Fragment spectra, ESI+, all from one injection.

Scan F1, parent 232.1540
60.0812 88 C3H10N+
74.0603 84 C3H8NO+
85.0285 999 C4H5O2+
86.0964 90 C5H12N+
173.0810 130 C8H13O4+ (loss of C3H9N)
186.1483 72 C10H20NO2+ (loss of CH2O2)
215.0871 53
232.1548 315 C11H22NO4+ (precursor)
Identity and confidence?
Level 3: CAR 4:0 | C11H21NO4 | [M+H]+. The spectrum gives chain length, not branching or attachment site. It comes off at 0.6 min.

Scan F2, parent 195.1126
55.0548 29 C4H7+
58.0656 33 C3H8N+
59.0497 6 C3H7O+
70.0656 27 C4H8N+
72.0808 10 C4H10N+
82.0650 6 C5H8N+
83.0492 20 C5H7O+
84.9599 79
89.0595 23
95.0604 79 C5H7N2+
101.0596 33 C5H9O2+ (loss of C5H6N2)
102.9701 15
107.0490 19 C7H7O+ (loss of C3H8N2O)
110.0602 7 C6H8NO+ (loss of C4H7NO)
121.0647 19 C8H9O+ (loss of C2H6N2O)
121.0759 20 C7H9N2+ (loss of C3H6O2)
123.0441 7 C7H7O2+ (loss of C3H8N2)
133.0760 136 C8H9N2+ (loss of C2H6O2)
135.0439 73 C8H7O2+ (loss of C2H8N2)
135.0915 7 C8H11N2+ (loss of C2H4O2)
136.0472 20
136.0761 9 C8H10NO+ (loss of C2H5NO)
138.0657 7
149.0599 31 C9H9O2+ (loss of CH6N2)
149.1073 15 C9H13N2+ (loss of CH2O2)
150.0548 7 C8H8NO2+ (loss of C2H7N)
150.0914 9 C9H12NO+ (loss of CH3NO)
154.9418 13
167.0698 8
172.9530 41
177.0540 16
177.1023 103 C10H13N2O+ (loss of H2O)
178.0860 18 C10H12NO2+ (loss of NH3)
179.0700 18
190.9635 6
195.1126 999 C10H15N2O2+ (precursor)
What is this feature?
C10H15N2O2+; most likely C10H14N2O2 as [M+H]+. No structure assigned. It comes off at 0.6 min.
Ranked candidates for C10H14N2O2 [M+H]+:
5-(pyridin-2-ylamino)pentanoic acid, O=C(O)CCCCNc1ccccn1, p=0.16
something else, p=0.84

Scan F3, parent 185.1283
98.0601 76 C5H8NO+ (loss of C4H9NO)
100.0757 64 C5H10NO+ (loss of C4H7NO)
125.0234 40
125.1073 253 C7H13N2+ (loss of C2H4O2)
126.0913 999 C7H12NO+ (loss of C2H5NO)
127.0948 41
143.1179 125 C7H15N2O+ (loss of C2H2O)
167.0338 104
185.1284 179 C9H17N2O2+ (precursor)
What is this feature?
Composition C9H17N2O2+; not identified further. Likely class: Pyrrolidines. It comes off at 0.7 min.

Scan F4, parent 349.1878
70.0654 999 C4H8N+
98.0599 132 C5H8NO+
126.0549 270 C6H8NO2+
127.0865 127 C6H11N2O+
137.0710 78 C7H9N2O+
155.0815 294 C7H11N2O2+
167.1181 200 C9H15N2O+
177.1027 125 C10H13N2O+
195.1128 272 C10H15N2O2+
224.1396 50 C11H18N3O2+
252.1343 638 C12H18N3O3+ (loss of C5H7NO)
349.1868 586 C17H25N4O4+ (precursor)
Identity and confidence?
C17H25N4O4+; most likely C17H24N4O4 as [M+H]+. No structure assigned. It comes off at 0.7 min.
Ranked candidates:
O=C1NCC(=O)N2CCCC2C(=O)N2CCCC2C(=O)N2CCCC12 as [M+H]+ (in silico), p=0.14
O=C(O)C1CCCN1C(=O)CNC(=O)C1CCCN1C(=O)C1CCCN1 as [M+H-H2O]+ (in silico), p=0.04
something else, p=0.82

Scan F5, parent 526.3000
70.0654 999 C4H8N+
84.0807 209 C5H10N+
127.0866 42 C6H11N2O+
129.1022 923 C6H13N2O+
130.0502 121 C5H8NO3+
130.1055 43
147.0763 482 C5H11N2O3+
155.0815 102 C7H11N2O2+
186.1232 364 C8H16N3O2+
227.1024 143 C10H15N2O4+
244.1293 885 C10H18N3O4+
283.1750 221 C12H27O7+
526.3011 190 C23H40N7O7+ (precursor)
Best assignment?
Composition C23H40N7O7+; not identified further. Likely class: Polypeptides. It comes off at 0.7 min.

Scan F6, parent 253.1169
60.0448 523 C2H6NO+
70.0654 548 C4H8N+
73.0780 43
82.1050 41
84.0811 86 C5H10N+
86.0966 65 C5H12N+
101.0595 53
103.0391 87
110.0714 62
120.0808 997 C8H10N+
121.0652 52
126.0548 53
127.0864 257
155.0814 222
166.0861 999 C9H12NO2+ (loss of C3H5NO2)
193.0973 46
195.1127 116 C10H15N2O2+ (loss of C2H2O2)
207.1134 237 C11H15N2O2+ (loss of CH2O2)
235.1088 94
235.1439 54
What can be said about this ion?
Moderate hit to Ser-phe, NC(CO)C(=O)NC(Cc1ccccc1)C(=O)O; C12H16N2O4 as [M+H]+. The formula is firmer than the structure. Belongs to Organic acids and derivatives > Carboxylic acids and derivatives. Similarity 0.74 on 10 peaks. It comes off at 0.8 min.

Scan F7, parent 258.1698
58.0656 969 C3H8N+
70.0654 155 C4H8N+
81.0701 86 C6H9+
84.0809 104 C5H10N+
123.1167 385 C9H15+
159.0922 45
258.1700 999 C13H24NO4+ (precursor)
Identity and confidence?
C13H24NO4+; most likely C13H23NO4 as [M+H]+. No structure assigned. It comes off at 0.8 min.
Ranked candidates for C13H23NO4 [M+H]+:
4-oxo-4-(2,2,6,6-tetramethylpiperidin-4-yl)oxybutanoic acid, CC1(C)CC(OC(=O)CCC(=O)O)CC(C)(C)N1, p=0.39
COC(=O)CC(=O)OC1CC(C)(C)NC(C)(C)C1, p=0.07
something else, p=0.54

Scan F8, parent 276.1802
60.0813 110 C3H10N+
69.0702 78 C5H9+
83.0604 164
84.0446 71 C4H6NO+
85.0285 999 C4H5O2+
103.0390 70 C4H7O3+
115.0755 95 C6H11O2+
120.0808 130 C8H10N+
145.0497 119 C6H9O4+
166.0867 55
217.1069 69 C10H17O5+ (loss of C3H9N)
258.1224 51
276.1806 572 C13H26NO5+ (precursor)
Best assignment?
Lipid: CAR 6:0;O (C13H25NO5, [M+H]+). Only the carbons, unsaturation and extra oxygens of the chain are known. It comes off at 0.8 min.

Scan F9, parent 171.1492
55.0546 62 C4H7+
69.0340 43 C4H5O+
70.0657 46 C4H8N+
72.0447 584 C3H6NO+ (loss of C6H13N)
72.0811 64 C4H10N+ (loss of C5H9NO)
83.0856 143 C6H11+ (loss of C3H8N2O)
89.0710 828 C3H9N2O+ (loss of C6H10)
98.0966 39 C6H12N+ (loss of C3H7NO)
107.9501 38
111.0445 109
125.0602 44
125.9610 44
126.0911 34 C7H12NO+ (loss of C2H7N)
130.9662 140
139.0391 109
148.9771 326
153.0542 35
157.0133 110
171.1493 999 C9H19N2O+ (precursor)
What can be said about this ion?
C9H19N2O+; most likely C9H18N2O as [M+H]+. No structure assigned. It comes off at 0.8 min.
Ranked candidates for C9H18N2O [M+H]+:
3-Cyclohexyl-1,1-dimethylurea, CN(C)C(=O)NC1CCCCC1, p=0.32
something else, p=0.68

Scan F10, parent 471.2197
84.0445 120 C4H6NO+
86.0965 999 C5H12N+
87.0553 82 C3H7N2O+
133.0608 427 C4H9N2O3+
226.0824 79 C9H12N3O4+
246.1449 75 C10H20N3O4+
294.1443 78 C14H20N3O4+
311.1707 75
339.1662 48 C15H23N4O5+
391.1615 45 C18H23N4O6+ (loss of CH8N2O2)
What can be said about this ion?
C19H31N6O8+; most likely C19H30N6O8 as [M+H]+. No structure assigned. Likely class: Polypeptides. It comes off at 0.9 min.
Ranked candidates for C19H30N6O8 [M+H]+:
CC(C)CC(NC(=O)C(CC(N)=O)NC(=O)C1CCC(=O)N1)C(=O)NC(CC(N)=O)C(=O)O (in silico), p=0.20
something else, p=0.80

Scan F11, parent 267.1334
56.0499 99 C3H6N+
74.0603 999 C3H8NO+
120.0808 406 C8H10N+ phenylalanine immonium
166.0862 501 C9H12NO2+ (piece *NC(Cc1ccccc1)C(=O)O)
193.0172 145
211.0278 81
221.1289 108 C12H17N2O2+ (loss of CH2O2)
257.0341 56
267.1337 167 C13H19N2O4+ (precursor)
What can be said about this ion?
H-Thr-Phe-OH, C13H18N2O4, [M+H]+, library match (level 2). SMILES CC(O)C(N)C(=O)NC(Cc1ccccc1)C(=O)O. (Carboxylic acids and derivatives). It comes off at 0.9 min.

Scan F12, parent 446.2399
70.0654 999 C4H8N+
81.9726 55
84.0807 92 C5H10N+
98.0601 271 C5H8NO+
126.0546 571 C6H8NO2+
127.0862 248 C6H11N2O+
155.0808 208 C7H11N2O2+
167.1168 197 C7H13N5+•
195.1128 380 C10H15N2O2+
224.1391 274 C11H18N3O2+
252.1340 528 C12H18N3O3+
349.1875 615 C17H25N4O4+ (loss of C5H7NO)
392.3787 61
399.8730 63
418.2470 83
446.2406 611 C22H32N5O5+ (precursor)
Which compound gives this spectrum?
C22H32N5O5+; most likely C22H31N5O5 as [M+H]+. No structure assigned. Likely class: Carboxylic acids and derivatives. It comes off at 0.9 min.
Ranked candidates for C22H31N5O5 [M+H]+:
O=C1NCC(=O)N2CCCC2C(=O)N2CCCC2C(=O)N2CCCC2C(=O)N2CCCC12 (in silico), p=0.20
something else, p=0.80

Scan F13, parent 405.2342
70.0655 71 C4H8N+
72.0809 70 C4H10N+
86.0965 999 C5H12N+
159.1129 492 C7H15N2O2+
187.1075 278 C8H15N2O3+
219.1341 251 C9H19N2O4+
What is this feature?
C17H33N4O7+; most likely C17H32N4O7 as [M+H]+. No structure assigned. Likely class: Polypeptides. It comes off at 1.0 min.
Ranked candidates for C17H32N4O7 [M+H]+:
CC(C)CC(NC(=O)C(NC(=O)C(N)CO)C(C)C)C(=O)NC(CO)C(=O)O, p=0.44
CCC(C)C(NC(=O)C(NC(=O)C(N)CO)C(C)C)C(=O)NC(CO)C(=O)O (in silico), p=0.04
something else, p=0.52

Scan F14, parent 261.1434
70.0651 42
84.0446 323 C4H6NO+
84.0807 53
86.0965 999 C5H12N+
121.0647 157
130.0497 63 C5H8NO3+
132.1018 776 C6H14NO2+
142.0494 64 C6H8NO3+
198.1129 187 C10H16NO3+ (loss of CH5NO2)
244.1185 95 C11H18NO5+ (loss of NH3)
Best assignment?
[M+H]+ of gamma-Glutamylleucine (C11H20N2O5); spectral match. CC(C)CC(NC(=O)CCC(N)C(=O)O)C(=O)O A positional isomer or stereoisomer could give the same spectrum. (Organic acids and derivatives > Carboxylic acids and derivatives). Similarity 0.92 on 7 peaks. It comes off at 1.0 min.

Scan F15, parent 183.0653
55.0183 68 C3H3O+
72.9373 27
84.0810 28
86.0965 24
95.0493 36 C6H7O+ (loss of C3H4O3)
97.0284 81 C5H5O2+ (loss of C4H6O2)
111.0441 33 C6H7O2+ (loss of C3H4O2)
113.9641 26
123.0441 239 C7H7O2+ (loss of C2H4O2)
123.0811 27
125.0234 382 C6H5O3+ (loss of C3H6O)
132.9595 25
136.0760 59
137.0601 35 C8H9O2+ (loss of CH2O2)
138.0555 28
138.0915 58
142.0866 60
155.0633 115
155.9749 57
164.0705 27
165.0547 572 C9H9O3+ (loss of H2O)
165.1027 68
165.1385 36
166.0587 28
166.1234 31
177.9563 30
183.0653 999 C9H11O4+ (precursor)
Identity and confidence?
C9H11O4+; most likely C9H10O4 as [M+H]+. No structure assigned. It comes off at 1.1 min.

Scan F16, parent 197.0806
57.0340 194 C3H5O+
70.0654 67
97.0284 185 C5H5O2+
109.0649 80 C7H9O+ (loss of C3H4O3)
112.0755 48
123.0442 219 C7H7O2+ (loss of C3H6O2)
123.0916 44
125.0234 999 C6H5O3+ (loss of C4H8O)
137.0595 130 C8H9O2+ (loss of C2H4O2)
141.0544 63 C7H9O3+ (loss of C3H4O)
142.0872 41
151.0750 172 C9H11O2+ (loss of CH2O2)
151.0862 45
161.1077 55
167.1177 142
168.1025 45
174.9854 214
179.0704 264 C10H11O3+ (loss of H2O)
179.1181 236
197.0801 517 C10H13O4+ (precursor)
What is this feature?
Composition C10H13O4+; not identified further. It comes off at 1.1 min.

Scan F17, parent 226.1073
70.0655 72 C4H8N+
84.0450 22 C4H6NO+
84.0807 26 C5H10N+
124.0769 18
125.0233 24 C6H5O3+
134.0966 100 C9H12N+ (loss of C2H4O4)
136.0753 28 C8H10NO+ (loss of C3H6O3)
139.0379 21
157.1843 21
161.1077 92
162.1101 20
164.1068 133 C10H14NO+ (loss of CH2O3)
171.0277 17
180.1013 67 C10H14NO2+ (loss of CH2O2)
182.1174 17 C10H16NO2+ (loss of CO2)
198.1119 83 C10H16NO3+ (loss of CO)
201.8379 18
202.0560 18
207.0659 37
208.0968 71 C11H14NO3+ (loss of H2O)
226.1075 999 C11H16NO4+ (precursor)
What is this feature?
Composition C11H16NO4+; not identified further. It comes off at 1.2 min.

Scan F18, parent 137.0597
56.9652 136
67.0546 136 C5H7+ (loss of C3H2O2)
79.0544 181 C6H7+ (loss of C2H2O2)
81.0338 52 C5H5O+ (loss of C3H4O)
81.0701 651 C6H9+ (loss of C2O2)
82.0651 42
91.0542 439 C7H7+ (loss of CH2O2)
93.0699 62 C7H9+ (loss of CO2)
94.0650 243
95.0126 75 C5H3O2+ (loss of C3H6)
95.0492 143 C6H7O+ (loss of C2H2O)
95.0852 47
96.0442 50
108.0812 52
109.0648 999 C7H9O+ (loss of CO)
110.0601 146
110.0963 76
114.9484 52
114.9711 317
119.0491 141 C8H7O+ (loss of H2O)
120.0445 190
132.9594 42
137.0597 833 C8H9O2+ (precursor)
Identity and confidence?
Composition C8H9O2+; not identified further. It comes off at 1.2 min.
Ranked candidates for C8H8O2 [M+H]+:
Phenylacetic acid, O=C(O)Cc1ccccc1, p=0.10
5-[(E)-but-2-enylidene]furan-2-one, CC=CC=C1C=CC(=O)O1, p=0.03
something else, p=0.87

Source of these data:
Organism or sample type: Homo sapiens
Instrument: Q Exactive
This injection: material: saliva; time: waking; extract: 80% methanol
Dataset: SEED - Saliva Dataset
Keywords: saliva, human, SEED
